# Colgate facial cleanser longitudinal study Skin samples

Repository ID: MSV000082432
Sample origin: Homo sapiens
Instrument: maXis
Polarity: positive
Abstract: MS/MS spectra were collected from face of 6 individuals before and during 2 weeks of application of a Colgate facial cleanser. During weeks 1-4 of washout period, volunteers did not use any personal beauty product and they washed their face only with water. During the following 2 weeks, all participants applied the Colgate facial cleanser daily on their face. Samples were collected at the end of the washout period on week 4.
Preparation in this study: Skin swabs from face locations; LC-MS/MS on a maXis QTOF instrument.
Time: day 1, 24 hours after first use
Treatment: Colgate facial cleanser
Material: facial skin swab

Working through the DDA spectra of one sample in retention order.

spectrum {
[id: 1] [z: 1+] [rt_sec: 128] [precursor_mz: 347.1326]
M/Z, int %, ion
345.2190, 3, 
345.1527, 4, 
331.1093, 4, 
328.2084, 3, 
313.0885, 4, C14H17O8+ (CH6O lost)
312.1262, 3, 
305.1973, 4, 
292.1684, 3, 
267.1538, 3, 
258.1211, 3, 
249.0952, 3, 
229.1205, 3, 
211.0834, 4, 
197.0947, 5, C14H13O+
195.0254, 3, 
187.0885, 3, 
186.0838, 16, 
185.1619, 3, 
185.0810, 100, C9H13O4+
173.0397, 3, 
170.0566, 7, 
167.0602, 3, 
163.0451, 5, 
160.9875, 3, 
153.0538, 9, C8H9O3+
152.1065, 4, 
139.0435, 4, 
95.0180, 5, 
}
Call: C15H23O9+; most likely C15H22O9 as [M+H]+. No structure assigned.

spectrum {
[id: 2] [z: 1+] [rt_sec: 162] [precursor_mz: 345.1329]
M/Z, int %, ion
345.1286, 5, precursor
327.1190, 6, C19H19O5+ (H2O lost)
310.1151, 13, 
309.1129, 66, C19H17O4+ (2 H2O lost)
292.1137, 4, 
291.1004, 24, C19H15O3+ (3 H2O lost)
281.1227, 6, 
274.0945, 5, 
273.0858, 7, 
267.1041, 6, 
263.1084, 25, 
255.0886, 5, 
253.0877, 10, 
249.0955, 8, 
248.0827, 8, 
245.1019, 9, C11H17O6+
231.0766, 5, 
226.0906, 11, 
225.0909, 29, C15H13O2+
215.1375, 5, 
213.1603, 5, 
212.0776, 26, 
211.0749, 100, C14H11O2+
210.0679, 4, 
207.0806, 4, C15H11O+
181.0499, 9, C9H9O4+
168.0587, 4, 
165.0669, 4, 
}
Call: C19H21O6+; most likely C19H20O6 as [M+H]+. No structure assigned.
Ranked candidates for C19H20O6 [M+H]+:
  carpinontriol B, O=C1CCc2ccc(O)c(c2)-c2cc(ccc2O)CC(O)C(O)C1O, p=13%
  Carpinontriol A, O=C1CC(O)C(O)Cc2ccc(O)c(c2)-c2cc(ccc2O)CC1O, p=11%
  O=C1CC(O)Cc2ccc(O)c(c2)-c2cc(ccc2O)CC(O)C1O, p=4%
  other, p=72%

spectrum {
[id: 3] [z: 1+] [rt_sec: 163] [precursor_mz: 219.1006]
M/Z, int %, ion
219.1020, 100, precursor
207.0431, 4, 
202.0908, 3, 
201.0897, 11, C13H13O2+ (H2O lost)
191.1096, 6, 
190.0979, 10, 
189.0902, 29, C12H13O2+ (CH2O lost)
175.0652, 4, 
174.0683, 7, 
173.0619, 4, 
170.0670, 5, 
169.0611, 2, 
160.0506, 3, 
159.0855, 4, 
159.0403, 3, 
157.0659, 6, 
137.0605, 4, C8H9O2+ (C5H6O lost)
131.0896, 6, 
129.0689, 5, C10H9+ (C3H6O3 lost)
}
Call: Ion formula C13H15O3+; adduct and structure open. May be an in-source fragment.

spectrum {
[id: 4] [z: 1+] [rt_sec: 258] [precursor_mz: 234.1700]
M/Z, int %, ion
218.1497, 4, 
217.1430, 100, C11H21O4+ (NH3 lost)
200.1320, 5, 
199.1325, 15, C11H19O3+ (H2O + NH3 lost)
189.1201, 8, 
187.0725, 2, 
183.1160, 5, 
174.0945, 3, 
172.1103, 7, 
171.1003, 8, C9H15O3+ (C2H9NO lost)
126.1029, 6, 
121.1004, 6, C9H13+
95.0830, 8, 
}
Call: C11H24NO4+; most likely C11H20O4 as [M+NH4]+. No structure assigned.

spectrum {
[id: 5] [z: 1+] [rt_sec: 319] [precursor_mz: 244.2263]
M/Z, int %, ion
244.2273, 100, precursor
228.2010, 1, 
227.2005, 11, C14H27O2+ (NH3 lost)
226.2132, 5, 
226.1832, 1, 
207.1785, 2, 
189.1563, 1, 
189.1363, 1, 
167.1348, 1, 
143.1066, 2, C8H15O2+
138.1317, 1, 
123.1157, 3, C9H15+
110.1019, 1, 
97.0579, 2, 
}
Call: Ion formula C14H30NO2+; adduct and structure open.

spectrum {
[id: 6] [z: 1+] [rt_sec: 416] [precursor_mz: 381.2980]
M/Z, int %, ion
363.2902, 14, C23H39O3+ (H2O lost)
328.2976, 6, 
307.2690, 7, 
290.2485, 8, 
289.2533, 100, C20H33O+ (C3H8O3 lost)
283.1929, 9, 
272.2420, 7, 
271.2399, 18, C20H31+
261.2534, 8, 
251.1754, 8, 
248.2109, 8, 
233.1822, 6, 
232.1611, 11, 
231.1544, 8, 
225.1774, 7, 
203.1748, 7, 
191.1787, 7, C14H23+
187.1118, 6, C13H15O+
180.1442, 7, 
177.1710, 8, 
173.1363, 7, 
171.1355, 6, 
169.0992, 7, C13H13+
165.1266, 14, C11H17O+
139.1146, 7, 
123.1191, 11, 
95.0858, 6, C7H11+
81.0706, 7, C6H9+
}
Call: Ion formula C23H41O4+; adduct and structure open.

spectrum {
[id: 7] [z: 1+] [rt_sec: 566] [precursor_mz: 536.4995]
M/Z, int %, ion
519.4928, 59, 
518.4855, 88, 
501.4899, 37, 
500.4812, 27, C34H62NO+ (2 H2O lost)
489.7936, 15, 
371.0964, 17, 
368.1297, 16, 
357.0791, 14, 
318.8012, 15, 
299.2947, 15, C19H39O2+
282.2772, 100, C18H36NO+
281.2967, 19, 
264.2690, 93, C18H34N+
262.2519, 85, C18H32N+
257.2632, 14, 
254.2461, 17, C16H32NO+
253.2719, 18, 
241.0501, 16, 
239.1181, 19, 
237.2414, 16, 
236.2336, 51, 
200.1327, 23, 
178.1392, 14, 
161.1323, 27, C12H17+
111.0795, 14, C7H11O+
95.0841, 16, C7H11+
95.0521, 19, 
87.0458, 16, 
}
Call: ceramide; Cer 34:2;O2; C34H65NO3; [M+H]+. Only the total of carbons and double bonds is known.
